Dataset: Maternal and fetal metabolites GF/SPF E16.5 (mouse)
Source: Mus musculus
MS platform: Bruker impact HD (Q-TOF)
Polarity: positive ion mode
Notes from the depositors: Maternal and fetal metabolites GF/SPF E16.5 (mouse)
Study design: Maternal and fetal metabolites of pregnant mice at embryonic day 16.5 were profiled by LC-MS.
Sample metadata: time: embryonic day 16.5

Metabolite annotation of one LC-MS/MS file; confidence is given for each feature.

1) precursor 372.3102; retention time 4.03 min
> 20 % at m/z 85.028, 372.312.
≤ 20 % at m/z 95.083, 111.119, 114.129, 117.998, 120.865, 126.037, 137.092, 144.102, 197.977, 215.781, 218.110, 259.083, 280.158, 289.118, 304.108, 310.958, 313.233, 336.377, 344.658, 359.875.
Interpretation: Ion formula C21H42NO4+; adduct and structure open. Class: Fatty Acyls. Estimated probability 1.00.
Peak assignments: 85.028 C4H5O2+; 144.102 C7H14NO2+; 372.312 precursor

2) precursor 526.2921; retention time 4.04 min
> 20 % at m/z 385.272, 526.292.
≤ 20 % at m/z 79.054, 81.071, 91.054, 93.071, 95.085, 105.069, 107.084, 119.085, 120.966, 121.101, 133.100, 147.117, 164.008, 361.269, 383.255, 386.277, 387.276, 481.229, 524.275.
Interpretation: lysophosphatidylethanolamine; LPE 22:6; C27H44NO7P; [M+H]+. Double-bond position and branching are not determined.
Peak assignments: 385.272 C25H37O3+; 526.292 precursor

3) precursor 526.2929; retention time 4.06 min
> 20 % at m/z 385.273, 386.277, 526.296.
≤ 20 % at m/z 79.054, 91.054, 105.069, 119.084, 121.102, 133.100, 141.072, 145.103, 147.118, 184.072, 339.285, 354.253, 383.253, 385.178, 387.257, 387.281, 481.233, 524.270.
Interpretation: Fragments are those of a lysophosphatidylethanolamine. Mass fits LPE 22:6, C27H44NO7P, as [M+H]+. Double-bond position and branching are not determined.
Peak assignments: 121.102 C9H13+; 385.273 C25H37O3+; 526.296 precursor

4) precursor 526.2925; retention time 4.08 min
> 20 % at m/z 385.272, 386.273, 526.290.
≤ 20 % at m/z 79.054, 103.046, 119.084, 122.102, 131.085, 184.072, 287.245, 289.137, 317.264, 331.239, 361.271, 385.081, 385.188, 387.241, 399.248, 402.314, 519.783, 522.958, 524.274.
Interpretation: [M+H]+ of LPE 22:6, C27H44NO7P (rule-based lipid annotation). The chain is known only by its carbons and double bonds.
Peak assignments: 361.271 C23H37O3+; 385.272 C25H37O3+; 526.290 precursor

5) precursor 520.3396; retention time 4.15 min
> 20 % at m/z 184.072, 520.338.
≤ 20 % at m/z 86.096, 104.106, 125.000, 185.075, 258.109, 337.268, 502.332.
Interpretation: Fragments are those of a lysophosphatidylcholine. Mass fits LPC 18:2, C26H50NO7P, as [M+H]+.
Peak assignments: 104.106 C5H14NO+; 125.000 C2H6O4P+; 184.072 C5H15NO4P+; 520.338 precursor

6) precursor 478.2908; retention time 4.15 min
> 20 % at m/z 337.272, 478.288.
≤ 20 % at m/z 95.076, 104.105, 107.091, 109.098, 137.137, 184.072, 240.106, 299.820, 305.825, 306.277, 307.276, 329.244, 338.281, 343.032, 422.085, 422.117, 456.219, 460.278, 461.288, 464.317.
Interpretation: Ion formula C23H45NO7P+; adduct and structure open. Class: Glycerophospholipids. Estimated probability 0.98.
Peak assignments: 184.072 C5H15NO4P+; 306.277 C20H36NO+; 337.272 C21H37O3+; 338.281 C17H41NO3P+; 460.278 C23H43NO6P+ (loss of H2O); 478.288 precursor

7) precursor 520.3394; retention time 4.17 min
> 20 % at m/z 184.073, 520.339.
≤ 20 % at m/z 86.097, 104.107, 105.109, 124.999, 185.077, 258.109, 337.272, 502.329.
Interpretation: lysophosphatidylcholine; LPC 18:2; C26H50NO7P; [M+H]+.
Peak assignments: 104.107 C5H14NO+; 124.999 C2H6O4P+; 184.073 C5H15NO4P+; 502.329 C26H49NO6P+ (loss of H2O); 520.339 precursor

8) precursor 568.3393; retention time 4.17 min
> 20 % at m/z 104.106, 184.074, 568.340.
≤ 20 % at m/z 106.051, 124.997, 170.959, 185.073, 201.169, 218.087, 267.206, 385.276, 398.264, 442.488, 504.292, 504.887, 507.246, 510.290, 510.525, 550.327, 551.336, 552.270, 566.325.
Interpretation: Level 3: LPC 22:6 | C30H50NO7P | [M+H]+. Double-bond position and branching are not determined.
Peak assignments: 104.106 C5H14NO+; 267.206 C13H32O3P+; 568.340 precursor

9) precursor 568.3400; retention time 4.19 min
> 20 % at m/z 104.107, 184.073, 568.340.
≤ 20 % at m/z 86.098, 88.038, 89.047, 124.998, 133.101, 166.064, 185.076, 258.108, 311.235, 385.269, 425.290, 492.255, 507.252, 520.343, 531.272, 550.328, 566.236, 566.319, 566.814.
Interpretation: Level 3: LPC 22:6 | C30H50NO7P | [M+H]+.
Peak assignments: 104.107 C5H14NO+; 133.101 C10H13+; 184.073 C5H15NO4P+; 258.108 C8H21NO6P+; 385.269 C18H42O6P+; 550.328 C30H49NO6P+ (loss of H2O); 568.340 precursor

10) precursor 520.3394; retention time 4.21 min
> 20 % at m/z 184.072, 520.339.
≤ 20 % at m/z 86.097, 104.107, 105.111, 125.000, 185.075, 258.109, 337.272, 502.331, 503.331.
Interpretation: lysophosphatidylcholine; LPC 18:2; C26H50NO7P; [M+H]+.
Peak assignments: 104.107 C5H14NO+; 125.000 C2H6O4P+; 184.072 C5H15NO4P+; 520.339 precursor

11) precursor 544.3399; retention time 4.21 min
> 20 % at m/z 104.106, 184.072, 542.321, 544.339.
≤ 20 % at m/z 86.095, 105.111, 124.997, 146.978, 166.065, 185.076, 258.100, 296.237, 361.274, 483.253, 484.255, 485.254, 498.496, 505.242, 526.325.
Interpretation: [M+H]+ of LPC 20:4, C28H50NO7P. Estimated probability 0.91.
Peak assignments: 104.106 C5H14NO+; 184.072 C5H15NO4P+; 526.325 C28H49NO6P+ (loss of H2O); 544.339 precursor

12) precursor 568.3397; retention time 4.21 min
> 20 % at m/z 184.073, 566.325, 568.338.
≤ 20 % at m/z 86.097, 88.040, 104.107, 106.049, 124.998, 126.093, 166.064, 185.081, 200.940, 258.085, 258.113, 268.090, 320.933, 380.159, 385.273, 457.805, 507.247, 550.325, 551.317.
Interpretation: LPC 22:6, C30H50NO7P, [M+H]+; lysophosphatidylcholine by its class-specific fragments. The chain is known only by its carbons and double bonds.
Peak assignments: 86.097 C5H12N+; 104.107 C5H14NO+; 166.064 C12H8N+; 184.073 C5H15NO4P+; 185.081 C9H13O4+; 550.325 C30H49NO6P+ (loss of H2O); 568.338 precursor

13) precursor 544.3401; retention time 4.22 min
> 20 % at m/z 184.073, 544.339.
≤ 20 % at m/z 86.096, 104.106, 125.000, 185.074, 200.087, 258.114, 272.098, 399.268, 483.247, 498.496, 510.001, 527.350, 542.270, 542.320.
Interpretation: [M+H]+ of LPC 20:4, C28H50NO7P (rule-based lipid annotation).
Peak assignments: 104.106 C5H14NO+; 184.073 C5H15NO4P+; 544.339 precursor

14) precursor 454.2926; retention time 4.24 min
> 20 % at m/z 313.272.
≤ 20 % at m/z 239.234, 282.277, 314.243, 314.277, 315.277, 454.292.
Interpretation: Level 3: LPE 16:0 | C21H44NO7P | [M+H]+.
Peak assignments: 313.272 C19H37O3+

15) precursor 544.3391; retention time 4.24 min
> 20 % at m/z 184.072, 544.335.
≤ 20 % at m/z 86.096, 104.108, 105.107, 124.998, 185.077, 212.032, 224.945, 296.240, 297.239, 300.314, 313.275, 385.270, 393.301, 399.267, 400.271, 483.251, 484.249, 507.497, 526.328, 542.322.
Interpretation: [M+H]+ of LPC 20:4, C28H50NO7P (rule-based lipid annotation). The chain is known only by its carbons and double bonds.
Peak assignments: 86.096 C5H12N+; 104.108 C5H14NO+; 184.072 C5H15NO4P+; 212.032 C5H11NO6P+; 297.239 C18H33O3+; 526.328 C28H49NO6P+ (loss of H2O); 544.335 precursor

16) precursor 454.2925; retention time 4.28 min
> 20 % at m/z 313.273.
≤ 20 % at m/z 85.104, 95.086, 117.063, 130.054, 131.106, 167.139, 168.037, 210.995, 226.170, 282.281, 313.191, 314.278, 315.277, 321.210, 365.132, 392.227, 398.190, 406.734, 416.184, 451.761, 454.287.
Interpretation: LPE 16:0, C21H44NO7P, [M+H]+; lysophosphatidylethanolamine by its class-specific fragments. Branching and the place of the chain on the backbone are not determined.
Peak assignments: 95.086 C7H11+; 131.106 C7H15O2+; 313.273 C19H37O3+; 454.287 precursor

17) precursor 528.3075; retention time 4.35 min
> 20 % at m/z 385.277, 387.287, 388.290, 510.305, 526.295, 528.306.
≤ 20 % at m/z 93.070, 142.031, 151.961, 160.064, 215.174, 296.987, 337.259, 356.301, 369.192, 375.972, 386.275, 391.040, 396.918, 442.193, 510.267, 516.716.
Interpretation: Level 3: LPE 22:5 | C27H46NO7P | [M+H]+.
Peak assignments: 93.070 C7H9+; 387.287 C25H39O3+; 528.306 precursor

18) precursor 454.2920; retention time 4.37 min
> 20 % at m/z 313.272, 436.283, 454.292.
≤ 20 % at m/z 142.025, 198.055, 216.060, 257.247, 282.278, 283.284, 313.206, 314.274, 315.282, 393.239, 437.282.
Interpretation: Lipid: LPE 16:0 (C21H44NO7P, [M+H]+).
Peak assignments: 282.278 C18H36NO+; 313.272 C19H37O3+; 393.239 C19H38O6P+ (loss of C2H7NO); 436.283 C21H43NO6P+ (loss of H2O); 454.292 precursor

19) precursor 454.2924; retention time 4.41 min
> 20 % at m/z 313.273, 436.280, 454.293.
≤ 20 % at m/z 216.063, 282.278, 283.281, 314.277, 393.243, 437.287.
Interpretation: [M+H]+ of LPE 16:0, C21H44NO7P (rule-based lipid annotation). Branching and the place of the chain on the backbone are not determined.
Peak assignments: 216.063 C5H15NO6P+; 282.278 C18H36NO+; 313.273 C19H37O3+; 436.280 C21H43NO6P+ (loss of H2O); 454.293 precursor

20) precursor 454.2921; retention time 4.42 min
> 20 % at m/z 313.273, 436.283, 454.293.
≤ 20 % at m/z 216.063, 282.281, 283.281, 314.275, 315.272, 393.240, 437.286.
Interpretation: Lipid: LPE 16:0 (C21H44NO7P, [M+H]+). The spectrum gives chain length, not branching or attachment site.
Peak assignments: 216.063 C5H15NO6P+; 313.273 C19H37O3+; 393.240 C19H38O6P+ (loss of C2H7NO); 436.283 C21H43NO6P+ (loss of H2O); 454.293 precursor

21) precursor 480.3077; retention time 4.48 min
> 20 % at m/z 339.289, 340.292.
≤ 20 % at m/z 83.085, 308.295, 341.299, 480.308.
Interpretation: Level 3: LPE 18:1 | C23H46NO7P | [M+H]+.
Peak assignments: 339.289 C21H39O3+; 480.308 precursor

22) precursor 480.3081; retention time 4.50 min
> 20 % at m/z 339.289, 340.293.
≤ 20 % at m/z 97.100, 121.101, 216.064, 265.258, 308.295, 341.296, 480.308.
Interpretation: LPE 18:1, C23H46NO7P, [M+H]+; lysophosphatidylethanolamine by its class-specific fragments. The chain is known only by its carbons and double bonds.
Peak assignments: 308.295 C20H38NO+; 339.289 C21H39O3+

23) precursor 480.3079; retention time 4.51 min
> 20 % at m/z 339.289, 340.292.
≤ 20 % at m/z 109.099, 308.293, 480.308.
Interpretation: [M+H]+ of LPE 18:1, C23H46NO7P (rule-based lipid annotation). Double-bond position and branching are not determined.
Peak assignments: 339.289 C21H39O3+; 480.308 precursor

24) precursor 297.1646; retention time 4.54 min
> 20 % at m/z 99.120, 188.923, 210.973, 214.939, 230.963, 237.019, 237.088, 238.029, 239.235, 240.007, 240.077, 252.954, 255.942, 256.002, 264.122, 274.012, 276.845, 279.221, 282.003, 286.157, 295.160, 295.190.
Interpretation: No annotation.

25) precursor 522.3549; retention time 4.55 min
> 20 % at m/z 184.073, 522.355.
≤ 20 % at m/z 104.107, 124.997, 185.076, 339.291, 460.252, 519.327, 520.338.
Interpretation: Level 3: LPC 18:1 | C26H52NO7P | [M+H]+.
Peak assignments: 184.073 C5H15NO4P+; 522.355 precursor
